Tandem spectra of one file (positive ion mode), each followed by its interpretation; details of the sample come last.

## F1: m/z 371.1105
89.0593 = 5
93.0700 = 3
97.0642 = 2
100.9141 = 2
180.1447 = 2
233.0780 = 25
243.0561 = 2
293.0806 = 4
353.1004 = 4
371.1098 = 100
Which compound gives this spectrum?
Ion C18H20NaO7+, likely [M+Na]+ of C18H20O7; structure open. Elutes at 3.3 min.
Fragment ions: 371.1098: precursor; 353.1004: C18H18NaO6+; 293.0806: C18H13O4+; 233.0780: C11H14NaO4+; 97.0642: C6H9O+; 93.0700: C7H9+; 89.0593: C4H9O2+

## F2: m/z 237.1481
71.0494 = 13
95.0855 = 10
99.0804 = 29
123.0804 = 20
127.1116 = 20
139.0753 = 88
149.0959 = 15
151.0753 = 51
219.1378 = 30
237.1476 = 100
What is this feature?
Composition C14H21O3+; not identified further. Elutes at 3.3 min.
Fragment ions: 237.1476: precursor; 219.1378: C14H19O2+; 151.0753: C9H11O2+; 149.0959: C10H13O+; 139.0753: C8H11O2+; 127.1116: C8H15O+; 123.0804: C8H11O+; 99.0804: C6H11O+; 95.0855: C7H11+; 71.0494: C4H7O+

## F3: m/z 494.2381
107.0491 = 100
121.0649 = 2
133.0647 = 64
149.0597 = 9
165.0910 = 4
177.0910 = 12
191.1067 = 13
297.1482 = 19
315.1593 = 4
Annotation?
C25H32O9, seen as [M+NH4]+. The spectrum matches 1,7-bis(4-hydroxyphenyl)-5-[(2R,3R,4S,5S,6R)-3,4,5-trihydroxy-6-(hydroxymethyl)oxan-2-yl]oxyheptan-3-one, O=C(CCc1ccc(O)cc1)CC(CCc1ccc(O)cc1)OC1OC(CO)C(O)C(O)C1O (MSI level 2). Isomers are not excluded. Elutes at 3.1 min.
Fragment ions: 315.1593: C19H23O4+; 297.1482: C19H21O3+; 191.1067: C12H15O2+; 177.0910: C11H13O2+; 165.0910: C10H13O2+; 149.0597: C9H9O2+; 133.0647: C9H9O+; 121.0649: C8H9O+; 107.0491: C7H7O+

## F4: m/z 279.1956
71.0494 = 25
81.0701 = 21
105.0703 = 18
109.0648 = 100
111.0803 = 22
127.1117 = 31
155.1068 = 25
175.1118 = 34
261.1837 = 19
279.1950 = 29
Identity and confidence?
Composition C17H27O3+; not identified further. Elutes at 3.5 min.
Fragment ions: 279.1950: precursor; 175.1118: C12H15O+; 155.1068: C9H15O2+; 127.1117: C8H15O+; 111.0803: C7H11O+; 109.0648: C7H9O+; 105.0703: C8H9+; 81.0701: C6H9+; 71.0494: C4H7O+

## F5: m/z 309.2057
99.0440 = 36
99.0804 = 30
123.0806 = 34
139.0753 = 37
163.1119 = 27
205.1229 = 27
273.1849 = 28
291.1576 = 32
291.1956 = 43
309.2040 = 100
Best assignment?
Composition C18H29O4+; not identified further. Elutes at 3.2 min.
Fragment ions: 309.2040: precursor; 291.1956: C18H27O3+; 273.1849: C18H25O2+; 205.1229: C13H17O2+; 163.1119: C11H15O+; 139.0753: C8H11O2+; 123.0806: C8H11O+; 99.0804: C6H11O+; 99.0440: C5H7O2+

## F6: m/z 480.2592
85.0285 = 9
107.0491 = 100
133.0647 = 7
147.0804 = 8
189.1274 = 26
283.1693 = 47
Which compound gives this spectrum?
Level 2: 2-[1,7-bis(4-hydroxyphenyl)heptan-3-yloxy]-6-(hydroxymethyl)oxane-3,4,5-triol | C25H34O8 | [M+NH4]+ | OCC1OC(OC(CCCCc2ccc(O)cc2)CCc2ccc(O)cc2)C(O)C(O)C1O Regioisomers cannot be ruled out by MS2. Elutes at 3.5 min.
Fragment ions: 283.1693: C19H23O2+; 189.1274: C13H17O+; 147.0804: C10H11O+; 133.0647: C9H9O+; 107.0491: C7H7O+; 85.0285: C4H5O2+

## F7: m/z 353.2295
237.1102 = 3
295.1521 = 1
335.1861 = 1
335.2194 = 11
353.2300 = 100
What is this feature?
Composition C18H34NaO5+; not identified further. Elutes at 3.0 min.
Fragment ions: 353.2300: precursor; 335.2194: C18H32NaO4+; 295.1521: C14H24NaO5+; 237.1102: C11H18NaO4+

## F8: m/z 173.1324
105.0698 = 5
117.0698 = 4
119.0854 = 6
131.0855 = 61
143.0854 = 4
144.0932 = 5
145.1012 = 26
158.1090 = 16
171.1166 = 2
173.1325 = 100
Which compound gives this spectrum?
Composition C13H17+; not identified further. May be an in-source fragment. Elutes at 3.4 min.
Fragment ions: 173.1325: precursor; 158.1090: C12H14+•; 145.1012: C11H13+; 143.0854: C11H11+; 131.0855: C10H11+; 119.0854: C9H11+; 117.0698: C9H9+; 105.0698: C8H9+

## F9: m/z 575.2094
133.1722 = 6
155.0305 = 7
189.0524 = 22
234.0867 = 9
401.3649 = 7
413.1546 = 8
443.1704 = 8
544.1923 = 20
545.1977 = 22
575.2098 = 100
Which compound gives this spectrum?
Ion C27H36NaO12+, likely [M+Na]+ of C27H36O12; structure open. Elutes at 3.0 min.
Ranked candidates for C27H36O12 [M+Na]+: Lyoniside, COc1cc(C2c3c(cc(OC)c(O)c3OC)CC(CO)C2COC2OCC(O)C(O)C2O)cc(OC)c1O, p=0.17; Prupaside, COc1cc(CC2COC(c3cc(OC)c(O)c(OC)c3)C2COC2OCC(O)C(O)C2O)cc(OC)c1O, p=0.05; COc1cc(C2c3c(cc(OC)c(OC4OCC(O)C(O)C4O)c3OC)CC(CO)C2CO)cc(OC)c1O, p=0.04; none of these, p=0.74
Fragment ions: 575.2098: precursor; 545.1977: C26H34NaO11+; 544.1923: C26H33NaO11+•; 443.1704: C24H27O8+; 234.0867: C11H15NaO4+•; 189.0524: C9H10NaO3+; 155.0305: C5H8NaO4+

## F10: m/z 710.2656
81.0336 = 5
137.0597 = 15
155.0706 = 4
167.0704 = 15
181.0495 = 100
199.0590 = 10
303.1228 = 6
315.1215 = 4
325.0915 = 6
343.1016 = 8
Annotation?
Ion C33H44NO16+, likely [M+NH4]+ of C33H40O16; structure open. Likely class: Tannins. Elutes at 2.8 min.
Fragment ions: 343.1016: C15H19O9+; 325.0915: C15H17O8+; 303.1228: C17H19O5+; 181.0495: C9H9O4+; 167.0704: C9H11O3+; 155.0706: C8H11O3+; 137.0597: C8H9O2+; 81.0336: C5H5O+

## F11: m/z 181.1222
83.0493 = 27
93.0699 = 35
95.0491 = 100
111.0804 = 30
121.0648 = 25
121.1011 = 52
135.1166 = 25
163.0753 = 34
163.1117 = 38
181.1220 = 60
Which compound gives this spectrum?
Composition C11H17O2+; not identified further. Elutes at 3.2 min.
Fragment ions: 181.1220: precursor; 163.1117: C11H15O+; 135.1166: C10H15+; 121.1011: C9H13+; 121.0648: C8H9O+; 111.0804: C7H11O+; 95.0491: C6H7O+; 93.0699: C7H9+; 83.0493: C5H7O+

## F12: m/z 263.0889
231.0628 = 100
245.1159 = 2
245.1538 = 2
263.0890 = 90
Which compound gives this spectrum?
Ion C12H16NaO5+, likely [M+Na]+ of C12H16O5; structure open. Elutes at 3.2 min.
Fragment ions: 263.0890: precursor; 231.0628: C11H12NaO4+

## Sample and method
Organism or sample type: Homo sapiens
Acquired on: Q Exactive
Study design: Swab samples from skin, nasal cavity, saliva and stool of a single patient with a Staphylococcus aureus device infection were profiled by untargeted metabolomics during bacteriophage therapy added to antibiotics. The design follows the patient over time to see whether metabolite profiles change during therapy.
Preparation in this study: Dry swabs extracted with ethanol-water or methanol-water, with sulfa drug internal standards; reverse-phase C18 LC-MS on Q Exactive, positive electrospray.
Run details: extract: ethanol-water (1:1); time: day 5; treatment: bacteriophage therapy with antibiotics; material: nasal cavity swab; clinical group: Staphylococcus aureus device infection; method: C18 reverse phase, positive ESI, Q Exactive
Data set: Bacteriophage
MassIVE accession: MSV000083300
